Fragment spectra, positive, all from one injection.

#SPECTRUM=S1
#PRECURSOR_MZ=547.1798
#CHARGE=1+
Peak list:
(74.998,1)
(185.043,4) <C6H10NaO5+>
(189.052,7) <C9H10NaO3+>
(190.060,4) <C9H11NaO3+•>
(285.991,2)
(315.026,2)
(333.843,7)
(333.900,2)
(352.113,19) <C15H21NaO8+•>
(385.124,12)
(517.168,5) <C24H30NaO11+ (loss of CH2O)>
(547.179,100) <precursor>
END
Likely formula C25H32O12 ([M+Na]+, ion C25H32NaO12+). (p = 0.96). Eluted at 4.3 min.
Structure candidates for C25H32O12 [M+Na]+, most likely first: COc1cc(C(=O)C(CO)Oc2ccc(CCCO)cc2OC2OC(CO)C(O)C(O)C2O)ccc1O (in silico), p=0.17; something else, p=0.83

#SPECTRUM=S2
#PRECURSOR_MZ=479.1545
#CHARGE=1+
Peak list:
(161.060,26) <C10H9O2+>
(259.060,10) <C14H11O5+>
(285.040,18) <C15H9O6+ (loss of C8H18O5)>
(287.055,5) <C15H11O6+ (loss of C8H16O5)>
(303.050,100) <C15H11O7+ (loss of C8H16O4)>
(317.102,61) <C17H17O6+ (loss of C6H10O5)>
END
Ion formula C23H27O11+; adduct and structure open. (p = 0.94). Eluted at 4.7 min.

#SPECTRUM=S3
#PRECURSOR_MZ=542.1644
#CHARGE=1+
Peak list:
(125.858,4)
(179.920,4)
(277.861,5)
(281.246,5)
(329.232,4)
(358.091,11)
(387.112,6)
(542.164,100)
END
No confident match or formula. Eluted at 4.5 min.

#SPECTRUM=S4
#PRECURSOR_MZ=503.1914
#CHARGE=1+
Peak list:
(85.029,17) <C4H5O2+>
(97.029,4) <C5H5O2+>
(127.039,6) <C6H7O3+>
(137.060,100) <C8H9O2+>
(161.060,18) <C10H9O2+>
(163.076,11) <C10H11O2+>
(175.076,56) <C11H11O2+>
(187.076,8) <C12H11O2+>
(199.076,19) <C13H11O2+>
(251.107,9) <C17H15O2+>
(259.075,6) <C18H11O2+>
(263.107,7) <C18H15O2+>
(279.102,16) <C18H15O3+>
(291.102,22) <C19H15O3+>
(292.110,7)
(311.128,32) <C19H19O4+ (loss of C7H12O6)>
(323.128,42) <C20H19O4+ (loss of C6H12O6)>
END
Ion formula C26H31O10+; adduct and structure open. (p = 1.00). Eluted at 4.7 min.

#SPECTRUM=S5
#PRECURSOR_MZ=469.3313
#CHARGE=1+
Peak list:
(83.050,17)
(95.086,32) <C7H11+>
(107.086,29) <C8H11+>
(109.101,26) <C8H13+>
(119.086,40) <C9H11+>
(121.102,32) <C9H13+>
(123.117,19)
(133.101,34) <C10H13+>
(145.101,17) <C11H13+>
(147.117,21) <C11H15+>
(149.133,19) <C11H17+>
(159.117,28) <C12H15+>
(161.132,23) <C12H17+>
(173.133,36) <C13H17+>
(175.148,34) <C13H19+>
(185.132,39) <C14H17+>
(187.148,76) <C14H19+>
(189.164,44) <C14H21+>
(191.143,24) <C13H19O+>
(199.148,34) <C15H19+>
(201.164,85) <C15H21+>
(203.144,32) <C14H19O+>
(205.159,49) <C14H21O+>
(213.164,40) <C16H21+>
(215.180,18) <C16H23+>
(217.159,24) <C15H21O+>
(219.174,65) <C15H23O+>
(245.153,24) <C16H21O2+>
(249.148,60)
(387.304,17)
(405.315,100) <C29H41O+ (loss of CH2O2 + H2O)>
(407.332,27) <C29H43O+ (loss of CH2O3)>
(423.326,81) <C29H43O2+ (loss of CH2O2)>
(433.311,19) <C30H41O2+ (loss of 2 H2O)>
(451.322,47) <C30H43O3+ (loss of H2O)>
(469.332,96) <precursor>
END
Level 3: related to the [M+H-H2O]+ ion of Asiatic Acid, CC1CCC2(C(=O)O)CCC3(C)C(=CCC4C5(C)CC(O)C(O)C(C)(CO)C5CCC43C)C2C1C, with -H2 (-2.0157 Da). That gives C30H45O4+. Treat the relationship as a lead only. Eluted at 4.7 min.

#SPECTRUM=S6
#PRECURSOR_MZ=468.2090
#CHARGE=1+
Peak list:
(69.034,8) <C4H5O+>
(79.055,5) <C6H7+>
(81.034,5) <C5H5O+>
(81.071,10) <C6H9+>
(82.921,4)
(83.086,11) <C6H11+>
(85.029,41) <C4H5O2+>
(87.008,8) <C3H3O3+>
(93.071,8) <C7H9+>
(97.029,27) <C5H5O2+>
(99.045,7) <C5H7O2+>
(105.019,93) <C3H5O4+>
(107.086,6) <C8H11+>
(109.029,23) <C6H5O2+>
(123.117,27) <C9H15+>
(127.039,100) <C6H7O3+>
(133.102,8) <C10H13+>
(145.050,66) <C6H9O4+>
(151.112,4) <C10H15O+>
(153.054,10) <C8H9O3+>
(159.029,13) <C6H7O5+>
(177.055,11) <C10H9O3+>
(204.102,18) <C12H14NO2+>
(213.040,7) <C9H9O6+>
(231.050,74) <C9H11O7+>
(249.061,25) <C9H13O8+>
(317.087,9)
(322.213,6)
(333.820,4)
(333.855,10)
(451.224,6)
END
Likely formula C19H30O12 ([M+NH4]+, ion C19H34NO12+). (p = 0.92). Eluted at 4.3 min.

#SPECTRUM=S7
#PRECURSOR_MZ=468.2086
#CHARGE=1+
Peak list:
(55.019,9) <C3H3O+>
(67.055,7) <C5H7+>
(69.034,8) <C4H5O+>
(79.055,10) <C6H7+>
(81.070,15) <C6H9+>
(82.924,8)
(82.970,7)
(83.086,9) <C6H11+>
(85.029,89) <C4H5O2+>
(93.070,15) <C7H9+>
(97.029,22) <C5H5O2+>
(99.045,13) <C5H7O2+>
(105.019,25) <C3H5O4+>
(109.029,19) <C6H5O2+>
(123.117,20) <C9H15+>
(127.039,100) <C6H7O3+>
(145.050,79) <C6H9O4+>
(147.028,8) <C5H7O5+>
(153.055,14) <C8H9O3+>
(159.029,21) <C6H7O5+>
(162.115,7)
(213.040,14) <C9H9O6+>
(231.050,61) <C9H11O7+>
(249.061,43) <C9H13O8+>
(299.077,14)
(317.086,28)
(318.098,7)
(333.827,14)
(333.864,13)
(333.904,10)
(344.021,7)
(398.158,8)
(412.925,8)
END
Likely formula C19H30O12 ([M+NH4]+, ion C19H34NO12+). (p = 0.90). Eluted at 4.4 min.

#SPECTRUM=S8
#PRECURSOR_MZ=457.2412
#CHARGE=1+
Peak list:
(203.053,44) <C6H12NaO6+>
(207.136,4) <C11H20NaO2+>
(277.178,42) <C15H26NaO3+ (loss of C6H12O6)>
(279.194,3) <C15H28NaO3+ (loss of C6H10O6)>
(413.179,10) <C18H30NaO9+ (loss of C3H8)>
(457.243,100) <precursor>
END
Likely formula C21H38O9 ([M+Na]+, ion C21H38NaO9+). (p = 0.98). Eluted at 4.4 min.

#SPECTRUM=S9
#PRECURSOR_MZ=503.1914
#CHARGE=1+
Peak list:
(85.029,17) <C4H5O2+>
(97.029,6) <C5H5O2+>
(127.039,4) <C6H7O3+>
(137.060,100) <C8H9O2+>
(161.060,16) <C10H9O2+>
(163.075,11) <C10H11O2+>
(175.076,58) <C11H11O2+>
(187.076,10) <C12H11O2+>
(199.076,18) <C13H11O2+>
(251.107,9) <C17H15O2+>
(259.076,6) <C18H11O2+>
(263.107,7) <C18H15O2+>
(279.102,16) <C18H15O3+>
(291.102,22) <C19H15O3+>
(292.110,8)
(295.133,5) <C19H19O3+>
(311.128,32) <C19H19O4+ (loss of C7H12O6)>
(323.128,44) <C20H19O4+ (loss of C6H12O6)>
END
Ion formula C26H31O10+; adduct and structure open. (p = 1.00). Eluted at 4.7 min.

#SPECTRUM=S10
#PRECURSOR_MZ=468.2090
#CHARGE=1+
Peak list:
(67.055,6) <C5H7+>
(69.034,7) <C4H5O+>
(69.071,4) <C5H9+>
(79.055,6) <C6H7+>
(81.034,6) <C5H5O+>
(81.070,9) <C6H9+>
(83.086,5) <C6H11+>
(85.029,48) <C4H5O2+>
(87.008,11) <C3H3O3+>
(93.070,9) <C7H9+>
(97.029,34) <C5H5O2+>
(99.045,7) <C5H7O2+>
(105.019,100) <C3H5O4+>
(107.086,7) <C8H11+>
(109.029,19) <C6H5O2+>
(109.065,7) <C7H9O+>
(123.117,28) <C9H15+>
(127.039,100) <C6H7O3+>
(133.101,8) <C10H13+>
(135.117,5) <C10H15+>
(145.050,76) <C6H9O4+>
(151.112,5) <C10H15O+>
(153.055,7) <C8H9O3+>
(159.029,15) <C6H7O5+>
(204.102,4) <C12H14NO2+>
(213.040,9) <C9H9O6+>
(231.050,68) <C9H11O7+>
(249.060,28) <C9H13O8+>
(299.076,5)
(317.087,9)
END
Likely formula C19H30O12 ([M+NH4]+, ion C19H34NO12+). (p = 0.93). Eluted at 4.4 min.

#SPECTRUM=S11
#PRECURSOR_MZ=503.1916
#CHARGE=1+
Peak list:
(85.029,18) <C4H5O2+>
(97.029,5) <C5H5O2+>
(127.039,5) <C6H7O3+>
(137.060,100) <C8H9O2+>
(161.060,18) <C10H9O2+>
(163.075,13) <C10H11O2+>
(175.076,63) <C11H11O2+>
(187.076,8) <C12H11O2+>
(199.075,17) <C13H11O2+>
(251.107,10) <C17H15O2+>
(263.107,5) <C18H15O2+>
(279.102,15) <C18H15O3+>
(291.102,21) <C19H15O3+>
(292.109,7)
(311.128,31) <C19H19O4+ (loss of C7H12O6)>
(323.128,43) <C20H19O4+ (loss of C6H12O6)>
END
Ion formula C26H31O10+; adduct and structure open. (p = 1.00). Eluted at 4.7 min.

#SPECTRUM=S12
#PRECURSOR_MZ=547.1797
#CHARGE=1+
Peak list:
(185.042,6) <C6H10NaO5+>
(189.052,9) <C9H10NaO3+>
(190.060,5) <C9H11NaO3+•>
(218.056,1)
(352.113,20) <C15H21NaO8+•>
(353.119,1)
(355.114,2) <C18H20NaO6+ (loss of C7H12O6)>
(367.117,1) <C19H20NaO6+ (loss of C6H12O6)>
(385.126,13) <C19H22NaO7+ (loss of C6H10O5)>
(517.168,7) <C24H30NaO11+ (loss of CH2O)>
(529.170,2) <C25H30NaO11+ (loss of H2O)>
(547.179,100) <precursor>
END
Likely formula C25H32O12 ([M+Na]+, ion C25H32NaO12+). (p = 0.99). Eluted at 4.3 min.
Structure candidates for C25H32O12 [M+Na]+, most likely first: COc1cc(C(=O)C(CO)Oc2ccc(CCCO)cc2OC2OC(CO)C(O)C(O)C2O)ccc1O (in silico), p=0.17; something else, p=0.83

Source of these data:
Source: Monarda punctata
Acquired on: Orbitrap Fusion
Sample: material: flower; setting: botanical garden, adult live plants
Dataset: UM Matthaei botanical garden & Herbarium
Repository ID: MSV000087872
